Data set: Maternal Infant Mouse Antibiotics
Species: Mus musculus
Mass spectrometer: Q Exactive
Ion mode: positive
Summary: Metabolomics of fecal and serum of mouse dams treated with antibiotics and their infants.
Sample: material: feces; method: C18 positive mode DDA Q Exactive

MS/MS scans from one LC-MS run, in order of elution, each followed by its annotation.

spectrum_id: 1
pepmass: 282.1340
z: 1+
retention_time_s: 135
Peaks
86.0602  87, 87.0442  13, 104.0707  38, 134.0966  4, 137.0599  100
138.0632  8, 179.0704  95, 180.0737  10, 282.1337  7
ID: Ion formula C14H20NO5+; adduct and structure open. Estimated probability 1.00.
Peak assignments: 282.1337 = precursor; 179.0704 = C10H11O3+ (C4H9NO2 lost); 137.0599 = C8H9O2+ (C6H11NO3 lost); 134.0966 = C9H12N+ (C5H8O5 lost); 104.0707 = C4H10NO2+ (C10H10O3 lost); 87.0442 = C4H7O2+ (C10H13NO3 lost); 86.0602 = C4H8NO+ (C10H12O4 lost)

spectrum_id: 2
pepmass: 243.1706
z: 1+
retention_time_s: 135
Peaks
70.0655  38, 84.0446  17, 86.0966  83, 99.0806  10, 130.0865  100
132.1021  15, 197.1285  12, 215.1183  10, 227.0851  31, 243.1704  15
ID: Likely formula C12H22N2O3 ([M+H]+, ion C12H23N2O3+). Likely class: Carboxylic acids and derivatives. Estimated probability 0.92.
Peak assignments: 243.1704 = precursor; 197.1285 = C10H17N2O2+ (C2H6O lost); 132.1021 = C6H14NO2+ (C6H9NO lost); 130.0865 = C6H12NO2+ (C6H11NO lost); 99.0806 = C6H11O+ (C6H12N2O2 lost); 86.0966 = C5H12N+ (C7H11NO3 lost); 84.0446 = C4H6NO+ (C8H17NO2 lost); 70.0655 = C4H8N+ (C8H15NO3 lost)

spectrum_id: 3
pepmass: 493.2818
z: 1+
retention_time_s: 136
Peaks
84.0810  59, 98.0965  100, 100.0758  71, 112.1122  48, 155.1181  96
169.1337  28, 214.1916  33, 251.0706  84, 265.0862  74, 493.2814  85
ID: Likely formula C28H36N4O4 ([M+H]+, ion C28H37N4O4+). Estimated probability 0.97.
Possible structures for C28H36N4O4 [M+H]+ (probability): 0.28 O=C1C2c3cc(ccc3OC2c2ccc(O)cc2)C2CC(O)=NCCCN1CCCCNCCCN2; 0.17 O=C1CC2NCCCNCCCCN(CCCN1)C(=O)C=Cc1ccc(O)c(c1)Oc1ccc2cc1; 0.05 O=C1CC2NCCCCNCCCN(CCCN1)C(=O)C1c3cc2ccc3OC1c1ccc(O)cc1; 0.04 O=C1CC2NCCCNCCCCN(CCCN1)C(=O)C1c3c(cccc32)OC1c1ccc(O)cc1; 0.46 not listed
Peak assignments: 493.2814 = precursor; 265.0862 = C17H13O3+; 251.0706 = C16H11O3+; 214.1916 = C11H24N3O+; 169.1337 = C9H17N2O+; 155.1181 = C8H15N2O+; 112.1122 = C7H14N+; 100.0758 = C5H10NO+; 98.0965 = C6H12N+; 84.0810 = C5H10N+

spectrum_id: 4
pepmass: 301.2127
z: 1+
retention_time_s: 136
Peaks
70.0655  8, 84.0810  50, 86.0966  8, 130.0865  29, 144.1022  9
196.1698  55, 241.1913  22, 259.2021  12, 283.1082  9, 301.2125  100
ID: Likely formula C15H28N2O4 ([M+H]+, ion C15H29N2O4+). Likely class: Carboxylic acids and derivatives. Estimated probability 0.97.
Possible structures for C15H28N2O4 [M+H]+ (probability): 0.15 CCCCCCC(=O)NCCCCC(NC(C)=O)C(=O)O (in silico); 0.03 CC(=O)CCCCCNCCCCC(NC(C)=O)C(=O)O (in silico); 0.82 not listed
Peak assignments: 301.2125 = precursor; 259.2021 = C13H27N2O3+ (C2H2O lost); 241.1913 = C13H25N2O2+ (C2H4O2 lost); 196.1698 = C12H22NO+ (C3H7NO3 lost); 144.1022 = C7H14NO2+ (C8H15NO2 lost); 130.0865 = C6H12NO2+ (C9H17NO2 lost); 86.0966 = C5H12N+; 84.0810 = C5H10N+; 70.0655 = C4H8N+

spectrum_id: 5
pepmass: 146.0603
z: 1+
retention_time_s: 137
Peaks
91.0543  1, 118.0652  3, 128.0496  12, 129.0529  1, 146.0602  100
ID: Ion formula C9H8NO+; adduct and structure open. Likely class: Isoquinolines and derivatives. Estimated probability 1.00.
Peak assignments: 146.0602 = precursor; 128.0496 = C9H6N+ (H2O lost); 118.0652 = C8H8N+ (CO lost); 91.0543 = C7H7+ (C2HNO lost)

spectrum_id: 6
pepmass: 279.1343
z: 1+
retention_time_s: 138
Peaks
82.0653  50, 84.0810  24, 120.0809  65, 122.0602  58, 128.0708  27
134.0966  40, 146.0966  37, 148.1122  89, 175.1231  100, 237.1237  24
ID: Ion formula probably C14H19N2O4+. Estimated probability 0.52.
Peak assignments: 237.1237 = C12H17N2O3+ (C2H2O lost); 175.1231 = C11H15N2+ (C3H4O4 lost); 148.1122 = C10H14N+ (C4H5NO4 lost); 146.0966 = C10H12N+ (C4H7NO4 lost); 134.0966 = C9H12N+ (C5H7NO4 lost); 128.0708 = C6H10NO2+ (C8H9NO2 lost); 122.0602 = C7H8NO+ (C7H11NO3 lost); 120.0809 = C8H10N+ (C6H9NO4 lost); 84.0810 = C5H10N+ (C9H9NO4 lost); 82.0653 = C5H8N+ (C9H11NO4 lost)

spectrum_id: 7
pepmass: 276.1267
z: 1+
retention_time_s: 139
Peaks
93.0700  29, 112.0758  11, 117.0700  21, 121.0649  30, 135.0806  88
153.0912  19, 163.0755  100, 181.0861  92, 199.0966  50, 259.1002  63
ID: Ion formula C12H22NO4S+; adduct and structure open. Estimated probability 0.99.
Peak assignments: 259.1002 = C12H19O4S+ (NH3 lost); 199.0966 = C10H15O4+ (C2H7NS lost); 181.0861 = C10H13O3+ (C2H9NOS lost); 163.0755 = C10H11O2+ (C2H11NO2S lost); 153.0912 = C9H13O2+ (C3H9NO2S lost); 135.0806 = C9H11O+ (C3H11NO3S lost); 121.0649 = C8H9O+ (C4H13NO3S lost); 117.0700 = C9H9+ (C3H13NO4S lost); 93.0700 = C7H9+ (C5H13NO4S lost)

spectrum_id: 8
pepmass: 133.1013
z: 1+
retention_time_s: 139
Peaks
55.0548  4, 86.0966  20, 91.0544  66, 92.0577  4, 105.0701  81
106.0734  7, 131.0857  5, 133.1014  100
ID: Precursor ion composition C10H13+; no structure assigned.
Peak assignments: 133.1014 = precursor; 105.0701 = C8H9+ (C2H4 lost); 91.0544 = C7H7+ (C3H6 lost); 55.0548 = C4H7+ (C6H6 lost)

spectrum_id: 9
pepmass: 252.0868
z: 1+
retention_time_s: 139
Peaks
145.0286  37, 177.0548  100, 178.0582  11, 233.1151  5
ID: Ion formula C12H14NO5+; adduct and structure open. Estimated probability 0.99.
Peak assignments: 177.0548 = C10H9O3+ (C2H5NO2 lost); 145.0286 = C9H5O2+ (C3H9NO3 lost)

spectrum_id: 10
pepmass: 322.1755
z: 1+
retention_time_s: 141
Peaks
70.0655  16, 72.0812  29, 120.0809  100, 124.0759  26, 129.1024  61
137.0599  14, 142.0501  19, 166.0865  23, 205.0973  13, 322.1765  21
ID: Likely formula C16H23N3O4 ([M+H]+, ion C16H24N3O4+). Estimated probability 0.93.
Peak assignments: 322.1765 = precursor; 205.0973 = C11H13N2O2+ (C5H11NO2 lost); 166.0865 = C9H12NO2+ (C7H12N2O2 lost); 142.0501 = C6H8NO3+ (C10H16N2O lost); 137.0599 = C8H9O2+ (C8H15N3O2 lost); 129.1024 = C6H13N2O+ (C10H11NO3 lost); 124.0759 = C7H10NO+ (C9H14N2O3 lost); 120.0809 = C8H10N+; 72.0812 = C4H10N+; 70.0655 = C4H8N+

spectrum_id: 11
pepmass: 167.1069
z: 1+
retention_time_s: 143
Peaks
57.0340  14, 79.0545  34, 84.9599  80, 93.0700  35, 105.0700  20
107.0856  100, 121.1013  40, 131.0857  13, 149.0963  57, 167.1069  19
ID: Ion formula C10H15O2+; adduct and structure open. May be an in-source fragment. Estimated probability 1.00.
Peak assignments: 167.1069 = precursor; 149.0963 = C10H13O+ (H2O lost); 131.0857 = C10H11+ (2 H2O lost); 107.0856 = C8H11+ (C2H4O2 lost); 105.0700 = C8H9+ (C2H6O2 lost); 93.0700 = C7H9+ (C3H6O2 lost); 79.0545 = C6H7+ (C4H8O2 lost); 57.0340 = C3H5O+ (C7H10O lost)

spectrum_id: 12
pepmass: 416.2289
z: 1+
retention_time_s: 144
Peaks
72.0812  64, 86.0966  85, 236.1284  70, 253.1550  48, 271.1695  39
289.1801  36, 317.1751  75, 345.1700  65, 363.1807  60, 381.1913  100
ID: Ion formula C20H34NO8+; adduct and structure open. Likely class: Carboxylic acids and derivatives. Estimated probability 0.98.
Peak assignments: 381.1913 = C20H29O7+ (H2O + NH3 lost); 363.1807 = C20H27O6+ (2 H2O + NH3 lost); 345.1700 = C20H25O5+ (H9NO3 lost); 317.1751 = C19H25O4+ (CH9NO4 lost); 289.1801 = C18H25O3+ (C2H9NO5 lost); 271.1695 = C18H23O2+ (C2H11NO6 lost); 236.1284 = C13H18NO3+ (C7H16O5 lost)

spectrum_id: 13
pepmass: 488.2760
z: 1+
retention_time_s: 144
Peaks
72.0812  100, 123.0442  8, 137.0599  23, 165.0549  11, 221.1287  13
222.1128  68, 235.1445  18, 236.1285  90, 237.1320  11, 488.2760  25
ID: Ion formula C26H38N3O6+; adduct and structure open. Likely class: Phenols. Estimated probability 0.98.
Peak assignments: 488.2760 = precursor; 236.1285 = C13H18NO3+; 235.1445 = C13H19N2O2+; 222.1128 = C12H16NO3+; 221.1287 = C12H17N2O2+; 165.0549 = C9H9O3+; 137.0599 = C8H9O2+; 123.0442 = C7H7O2+; 72.0812 = C4H10N+

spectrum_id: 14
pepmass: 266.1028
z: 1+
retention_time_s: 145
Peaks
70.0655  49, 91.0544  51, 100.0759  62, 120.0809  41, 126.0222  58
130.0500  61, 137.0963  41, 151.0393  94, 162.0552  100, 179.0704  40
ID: Likely formula C13H15NO5 ([M+H]+, ion C13H16NO5+). Estimated probability 0.76.
Peak assignments: 179.0704 = C10H11O3+ (C3H5NO2 lost); 162.0552 = C9H8NO2+ (C4H8O3 lost); 151.0393 = C8H7O3+ (C5H9NO2 lost); 137.0963 = C9H13O+ (C4H3NO4 lost); 130.0500 = C5H8NO3+ (C8H8O2 lost); 120.0809 = C8H10N+ (C5H6O5 lost); 100.0759 = C5H10NO+ (C8H6O4 lost); 91.0544 = C7H7+ (C6H9NO5 lost); 70.0655 = C4H8N+ (C9H8O5 lost)

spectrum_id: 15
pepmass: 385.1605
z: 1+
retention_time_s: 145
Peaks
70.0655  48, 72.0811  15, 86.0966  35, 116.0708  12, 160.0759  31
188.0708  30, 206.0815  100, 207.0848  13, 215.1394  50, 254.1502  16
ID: Likely formula C17H21NO8 ([M+NH4]+, ion C17H25N2O8+). Estimated probability 0.92.
Peak assignments: 215.1394 = C10H19N2O3+ (C7H6O5 lost); 206.0815 = C11H12NO3+ (C6H13NO5 lost); 188.0708 = C11H10NO2+ (C6H15NO6 lost); 160.0759 = C10H10NO+; 116.0708 = C5H10NO2+; 86.0966 = C5H12N+; 72.0811 = C4H10N+; 70.0655 = C4H8N+

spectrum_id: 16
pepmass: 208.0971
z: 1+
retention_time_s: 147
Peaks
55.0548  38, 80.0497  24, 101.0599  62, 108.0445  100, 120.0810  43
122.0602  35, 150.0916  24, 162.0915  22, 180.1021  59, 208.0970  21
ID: Ion formula C11H14NO3+; adduct and structure open. Estimated probability 0.99.
Possible structures (probability): 0.06 5-[2-formyl-5-(hydroxymethyl)pyrrol-1-yl]pentanoic acid, O=Cc1ccc(CO)n1CCCCC(=O)O as [M+H-H2O]+ (in silico); 0.06 CC(C)C1C(=O)OCc2ccc(C=O)n21 as [M+H]+; 0.03 CC(CC(=O)O)Cn1c(C=O)ccc1CO as [M+H-H2O]+ (in silico); 0.85 not listed
Peak assignments: 208.0970 = precursor; 180.1021 = C10H14NO2+ (CO lost); 162.0915 = C10H12NO+ (CH2O2 lost); 150.0916 = C9H12NO+ (C2H2O2 lost); 122.0602 = C7H8NO+ (C4H6O2 lost); 120.0810 = C8H10N+ (C3H4O3 lost); 108.0445 = C6H6NO+ (C5H8O2 lost); 101.0599 = C5H9O2+ (C6H5NO lost); 80.0497 = C5H6N+ (C6H8O3 lost); 55.0548 = C4H7+ (C7H7NO3 lost)

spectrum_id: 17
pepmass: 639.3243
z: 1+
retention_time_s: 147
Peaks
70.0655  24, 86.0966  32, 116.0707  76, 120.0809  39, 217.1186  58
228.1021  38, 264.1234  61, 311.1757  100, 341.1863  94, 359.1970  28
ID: Likely formula C30H46N4O11 ([M+H]+, ion C30H47N4O11+). Estimated probability 0.90.
Possible structures for C30H46N4O11 [M+H]+ (probability): 0.11 CC(C)CC(NC(=O)C(Cc1ccccc1)NCC(=O)C(O)C(O)C(O)CO)C(=O)NC(C(=O)N1CCCC1C(=O)O)C(C)O (in silico); 0.89 not listed
Peak assignments: 359.1970 = C20H27N2O4+; 341.1863 = C20H25N2O3+; 311.1757 = C19H23N2O2+; 264.1234 = C14H18NO4+; 228.1021 = C14H14NO2+; 217.1186 = C9H17N2O4+; 120.0809 = C8H10N+; 116.0707 = C5H10NO2+; 86.0966 = C5H12N+; 70.0655 = C4H8N+

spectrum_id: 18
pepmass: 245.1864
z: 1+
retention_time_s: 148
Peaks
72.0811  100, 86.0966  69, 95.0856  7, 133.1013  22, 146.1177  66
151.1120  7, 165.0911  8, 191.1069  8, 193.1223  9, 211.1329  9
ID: Likely formula C12H24N2O3 ([M+H]+, ion C12H25N2O3+). Likely class: Carboxylic acids and derivatives. Estimated probability 0.95.
Possible structures for C12H24N2O3 [M+H]+ (probability): 0.17 COC(=O)C(CC(C)C)NC(=O)C(N)C(C)C; 0.83 not listed
Peak assignments: 151.1120 = C10H15O+ (C2H10N2O2 lost); 146.1177 = C7H16NO2+ (C5H9NO lost); 133.1013 = C10H13+ (C2H12N2O3 lost); 95.0856 = C7H11+ (C5H14N2O3 lost); 86.0966 = C5H12N+ (C7H13NO3 lost); 72.0811 = C4H10N+ (C8H15NO3 lost)

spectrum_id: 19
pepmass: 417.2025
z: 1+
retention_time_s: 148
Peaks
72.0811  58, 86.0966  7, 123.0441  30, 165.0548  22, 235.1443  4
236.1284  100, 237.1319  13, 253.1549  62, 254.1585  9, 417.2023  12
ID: Likely formula C22H28N2O6 ([M+H]+, ion C22H29N2O6+). Likely class: Phenols. Estimated probability 0.98.
Possible structures for C22H28N2O6 [M+H]+ (probability): 0.20 O=C(CCc1ccc(O)c(O)c1)NCCCCNC(=O)CCc1ccc(O)c(O)c1 (in silico); 0.04 O=C(CCc1ccc(O)cc1O)NCCCCNC(=O)CCc1ccc(O)cc1O; 0.76 not listed
Peak assignments: 417.2023 = precursor; 253.1549 = C13H21N2O3+ (C9H8O3 lost); 236.1284 = C13H18NO3+ (C9H11NO3 lost); 235.1443 = C13H19N2O2+ (C9H10O4 lost); 165.0548 = C9H9O3+; 123.0441 = C7H7O2+; 86.0966 = C5H12N+; 72.0811 = C4H10N+

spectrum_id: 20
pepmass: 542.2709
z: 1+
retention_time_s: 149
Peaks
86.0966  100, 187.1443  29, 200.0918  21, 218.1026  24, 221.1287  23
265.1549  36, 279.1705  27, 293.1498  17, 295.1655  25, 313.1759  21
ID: Likely formula C25H39N3O10 ([M+H]+, ion C25H40N3O10+). Likely class: Carboxylic acids and derivatives. Estimated probability 0.94.
Possible structures for C25H39N3O10 [M+H]+ (probability): 0.16 CC(C)CC(NC(=O)C(NCC(=O)C(O)C(O)C(O)CO)C(C)O)C(=O)NC(Cc1ccccc1)C(=O)O (in silico); 0.03 CCC(C)C(NC(=O)C(NCC(=O)C(O)C(O)C(O)CO)C(C)O)C(=O)NC(Cc1ccccc1)C(=O)O (in silico); 0.81 not listed
Peak assignments: 313.1759 = C15H25N2O5+; 295.1655 = C15H23N2O4+; 293.1498 = C15H21N2O4+; 279.1705 = C15H23N2O3+; 265.1549 = C14H21N2O3+; 221.1287 = C12H17N2O2+; 218.1026 = C9H16NO5+; 200.0918 = C9H14NO4+; 187.1443 = C9H19N2O2+; 86.0966 = C5H12N+

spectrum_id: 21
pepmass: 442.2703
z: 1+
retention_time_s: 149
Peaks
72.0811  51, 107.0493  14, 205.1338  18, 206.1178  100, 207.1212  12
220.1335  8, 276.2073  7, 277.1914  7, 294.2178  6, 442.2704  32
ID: Ion formula C25H36N3O4+; adduct and structure open. Likely class: Phenols. Estimated probability 0.99.
Peak assignments: 442.2704 = precursor; 294.2178 = C16H28N3O2+ (C9H8O2 lost); 277.1914 = C16H25N2O2+ (C9H11NO2 lost); 276.2073 = C16H26N3O+ (C9H10O3 lost); 220.1335 = C13H18NO2+; 206.1178 = C12H16NO2+; 205.1338 = C12H17N2O+; 107.0493 = C7H7O+; 72.0811 = C4H10N+

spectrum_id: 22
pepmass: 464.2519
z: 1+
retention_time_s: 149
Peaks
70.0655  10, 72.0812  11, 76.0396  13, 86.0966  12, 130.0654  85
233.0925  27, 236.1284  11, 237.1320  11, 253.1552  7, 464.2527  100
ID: Likely formula C25H35N3O4 ([M+Na]+, ion C25H35N3NaO4+). Likely class: Phenols. Another ion of the same compound would help confirm this. Estimated probability 0.91.
Peak assignments: 464.2527 = precursor; 253.1552 = C13H21N2O3+; 236.1284 = C13H18NO3+; 233.0925 = C12H13N2O3+; 130.0654 = C9H8N+; 86.0966 = C5H12N+; 76.0396 = C2H6NO2+; 72.0812 = C4H10N+; 70.0655 = C4H8N+

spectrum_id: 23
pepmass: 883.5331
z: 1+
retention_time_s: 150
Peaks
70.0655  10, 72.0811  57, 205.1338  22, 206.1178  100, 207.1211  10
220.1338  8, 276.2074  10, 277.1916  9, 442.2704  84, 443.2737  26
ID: Ion formula C50H71N6O8+; adduct and structure open. Estimated probability 0.91.
Peak assignments: 442.2704 = C25H36N3O4+; 277.1916 = C16H25N2O2+; 276.2074 = C16H26N3O+; 220.1338 = C13H18NO2+; 206.1178 = C12H16NO2+; 205.1338 = C12H17N2O+; 72.0811 = C4H10N+; 70.0655 = C4H8N+

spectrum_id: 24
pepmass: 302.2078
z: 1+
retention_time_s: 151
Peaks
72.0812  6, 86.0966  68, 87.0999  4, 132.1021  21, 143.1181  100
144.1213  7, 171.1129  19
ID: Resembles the [M+H]+ spectrum of ValylIsoleucine (CCC(C)C(NC(=O)C(N)C(C)C)C(=O)O, m/z 231.1703); the precursor differs by +C3H5NO. So [M+H]+ of C14H27N3O4. Treat the relationship as a lead only.
Peak assignments: 143.1181 = C7H15N2O+ (C7H13NO3 lost); 132.1021 = C6H14NO2+ (C8H14N2O2 lost); 86.0966 = C5H12N+; 72.0812 = C4H10N+

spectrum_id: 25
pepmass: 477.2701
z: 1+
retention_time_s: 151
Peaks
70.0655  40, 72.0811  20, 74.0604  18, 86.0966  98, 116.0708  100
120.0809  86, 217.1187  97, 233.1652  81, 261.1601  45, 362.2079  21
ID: Likely formula C24H36N4O6 ([M+H]+, ion C24H37N4O6+). Likely class: Carboxylic acids and derivatives. Estimated probability 1.00.
Peak assignments: 362.2079 = C19H28N3O4+ (C5H9NO2 lost); 261.1601 = C15H21N2O2+; 233.1652 = C14H21N2O+; 217.1187 = C9H17N2O4+; 120.0809 = C8H10N+; 116.0708 = C5H10NO2+; 86.0966 = C5H12N+; 74.0604 = C3H8NO+; 72.0811 = C4H10N+; 70.0655 = C4H8N+

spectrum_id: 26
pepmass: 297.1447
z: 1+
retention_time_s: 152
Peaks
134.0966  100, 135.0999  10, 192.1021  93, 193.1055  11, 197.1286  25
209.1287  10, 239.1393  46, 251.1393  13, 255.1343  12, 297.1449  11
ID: Likely formula C14H20N2O5 ([M+H]+, ion C14H21N2O5+). Likely class: Carboxylic acids and derivatives. Estimated probability 0.99.
Possible structures for C14H20N2O5 [M+H]+ (probability): 0.11 CC(=O)NC(CCCCn1cccc1C(=O)CO)C(=O)O (in silico); 0.03 CC(=O)NC(CCCCn1c(C=O)ccc1CO)C(=O)O (in silico); 0.86 not listed
Peak assignments: 297.1449 = precursor; 255.1343 = C12H19N2O4+ (C2H2O lost); 251.1393 = C13H19N2O3+ (CH2O2 lost); 239.1393 = C12H19N2O3+ (C2H2O2 lost); 209.1287 = C11H17N2O2+ (C3H4O3 lost); 197.1286 = C10H17N2O2+ (C4H4O3 lost); 192.1021 = C11H14NO2+ (C3H7NO3 lost); 134.0966 = C9H12N+ (C5H9NO5 lost)

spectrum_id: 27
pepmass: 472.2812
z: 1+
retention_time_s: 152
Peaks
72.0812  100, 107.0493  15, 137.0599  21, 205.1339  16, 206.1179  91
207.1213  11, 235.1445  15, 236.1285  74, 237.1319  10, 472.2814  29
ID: Likely formula C26H37N3O5 ([M+H]+, ion C26H38N3O5+). Likely class: Phenols. Estimated probability 0.94.
Possible structures for C26H37N3O5 [M+H]+ (probability): 0.12 COc1cc(CCC(=O)NCCCN(CCCCN)C(=O)CCc2ccc(O)cc2)ccc1O (in silico); 0.05 COc1cc(CCC(=O)N(CCCCN)CCCNC(=O)CCc2ccc(O)cc2)ccc1O (in silico); 0.83 not listed
Peak assignments: 472.2814 = precursor; 236.1285 = C13H18NO3+; 235.1445 = C13H19N2O2+; 206.1179 = C12H16NO2+; 205.1339 = C12H17N2O+; 137.0599 = C8H9O2+; 107.0493 = C7H7O+; 72.0812 = C4H10N+

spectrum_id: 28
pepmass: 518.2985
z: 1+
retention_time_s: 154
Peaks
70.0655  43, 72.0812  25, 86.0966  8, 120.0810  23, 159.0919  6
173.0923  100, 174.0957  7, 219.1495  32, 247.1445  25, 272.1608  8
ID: Ion formula C26H40N5O6+; adduct and structure open. Likely class: Polypeptides. Estimated probability 0.99.
Peak assignments: 272.1608 = C12H22N3O4+; 247.1445 = C14H19N2O2+; 219.1495 = C13H19N2O+; 173.0923 = C7H13N2O3+; 159.0919 = C10H11N2+; 120.0810 = C8H10N+; 86.0966 = C5H12N+; 72.0812 = C4H10N+; 70.0655 = C4H8N+

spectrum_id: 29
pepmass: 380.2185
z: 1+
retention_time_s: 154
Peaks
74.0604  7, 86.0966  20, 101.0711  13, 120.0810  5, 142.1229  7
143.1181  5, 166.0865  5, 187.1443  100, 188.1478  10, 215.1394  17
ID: Likely formula C19H29N3O5 ([M+H]+, ion C19H30N3O5+). Likely class: Polypeptides. Estimated probability 1.00.
Possible structures for C19H29N3O5 [M+H]+ (probability): 0.44 Thr-Ile-Phe, CCC(C)C(NC(=O)C(N)C(C)O)C(=O)NC(Cc1ccccc1)C(=O)O; 0.07 Thr-Leu-Phe, CC(C)CC(NC(=O)C(N)C(C)O)C(=O)NC(Cc1ccccc1)C(=O)O; 0.49 not listed
Peak assignments: 215.1394 = C10H19N2O3+ (C9H11NO2 lost); 187.1443 = C9H19N2O2+ (C10H11NO3 lost); 166.0865 = C9H12NO2+; 143.1181 = C7H15N2O+; 142.1229 = C8H16NO+; 120.0810 = C8H10N+; 101.0711 = C4H9N2O+; 86.0966 = C5H12N+; 74.0604 = C3H8NO+

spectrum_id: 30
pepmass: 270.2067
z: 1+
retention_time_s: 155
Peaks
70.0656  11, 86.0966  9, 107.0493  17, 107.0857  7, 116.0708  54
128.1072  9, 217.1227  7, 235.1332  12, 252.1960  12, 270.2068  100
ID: Ion formula C15H28NO3+; adduct and structure open. Estimated probability 0.98.
Peak assignments: 270.2068 = precursor; 252.1960 = C15H26NO2+ (H2O lost); 128.1072 = C7H14NO+ (C8H14O2 lost); 116.0708 = C5H10NO2+ (C10H18O lost); 107.0857 = C8H11+ (C7H17NO3 lost); 107.0493 = C7H7O+ (C8H21NO2 lost); 86.0966 = C5H12N+ (C10H16O3 lost); 70.0656 = C4H8N+
